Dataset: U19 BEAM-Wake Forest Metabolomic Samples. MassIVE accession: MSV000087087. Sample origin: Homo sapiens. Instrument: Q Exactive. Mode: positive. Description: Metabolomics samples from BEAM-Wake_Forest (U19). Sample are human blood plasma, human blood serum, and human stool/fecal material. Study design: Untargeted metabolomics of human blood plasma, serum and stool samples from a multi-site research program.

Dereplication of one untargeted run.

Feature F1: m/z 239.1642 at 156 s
71.0494 <20> [C4H7O+]
81.0700 <23> [C6H9+]
85.0649 <30> [C5H9O+]
89.0598 <59>
93.0700 <25> [C7H9+]
95.0492 <37> [C6H7O+]
95.0855 <26> [C7H11+]
99.0441 <54> [C5H7O2+]
101.0598 <25> [C5H9O2+]
107.0856 <33> [C8H11+]
109.0650 <30> [C7H9O+]
111.0806 <100> [C7H11O+]
119.0858 <42> [C9H11+]
123.0806 <39> [C8H11O+]
125.0600 <20> [C7H9O2+]
125.0964 <33> [C8H13O+]
133.0861 <30>
133.1013 <20> [C10H13+]
135.0809 <24> [C9H11O+]
137.0963 <30> [C9H13O+]
143.1069 <25> [C8H15O2+ (loss of C6H8O)]
144.0810 <40>
159.1167 <23> [C12H15+ (loss of C2H8O3)]
161.0961 <24> [C11H13O+ (loss of C3H10O2)]
163.0755 <37>
163.1118 <30> [C11H15O+ (loss of C3H8O2)]
177.1276 <20> [C12H17O+ (loss of C2H6O2)]
179.1068 <23> [C11H15O2+ (loss of C3H8O)]
180.1021 <74>
194.0817 <35>
205.1227 <27> [C13H17O2+ (loss of CH6O)]
220.1329 <24>
221.1175 <29>
221.1648 <45>
222.1599 <22>
223.1328 <26> [C13H19O3+ (loss of CH4)]
-> Likely formula C14H22O3 ([M+H]+, ion C14H23O3+). Confidence 0.91.

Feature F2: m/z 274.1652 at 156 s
55.0547 <7> [C4H7+]
69.0702 <6> [C5H9+]
81.0701 <5> [C6H9+]
93.0700 <6> [C7H9+]
95.0492 <15> [C6H7O+]
95.0856 <7> [C7H11+]
97.0649 <12> [C6H9O+]
97.1013 <6> [C7H13+]
99.0441 <10> [C5H7O2+]
101.0599 <16> [C5H9O2+]
107.0856 <5> [C8H11+]
109.0649 <6> [C7H9O+]
111.0807 <7> [C7H11O+]
112.0759 <6>
118.0865 <5>
119.0859 <5> [C9H11+]
125.0599 <5> [C7H9O2+]
125.0965 <9> [C8H13O+]
127.0757 <5> [C7H11O2+]
133.1015 <12> [C10H13+]
135.0807 <5> [C9H11O+]
139.0758 <5> [C8H11O2+]
141.0550 <24> [C7H9O3+]
153.0911 <5> [C9H13O2+]
179.1069 <5> [C11H15O2+ (loss of C2H9NO3)]
181.0864 <7> [C10H13O3+ (loss of C3H11NO2)]
209.1175 <14> [C12H17O3+ (loss of CH7NO2)]
211.1330 <9> [C12H19O3+ (loss of CH5NO2)]
215.1279 <100> [C11H19O4+ (loss of C2H5NO)]
216.1313 <12>
221.1173 <11> [C13H17O3+ (loss of 2 H2O + NH3)]
223.1331 <7>
238.1800 <7>
239.1279 <22> [C13H19O4+ (loss of H2O + NH3)]
257.1391 <6> [C13H21O5+ (loss of NH3)]
274.1635 <6> [C13H24NO5+ (precursor)]
-> Likely formula C13H20O5 ([M+NH4]+, ion C13H24NO5+). Confidence 0.94.

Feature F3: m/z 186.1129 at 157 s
55.0548 <4> [C4H7+]
81.0700 <2>
83.0857 <11> [C6H11+]
121.1014 <2>
123.0807 <3>
126.0916 <100> [C7H12NO+ (loss of C2H4O2)]
127.0950 <9>
168.1021 <2>
186.1129 <36> [C9H16NO3+ (precursor)]
-> Likely formula C9H15NO3 ([M+H]+, ion C9H16NO3+). Confidence 0.94.
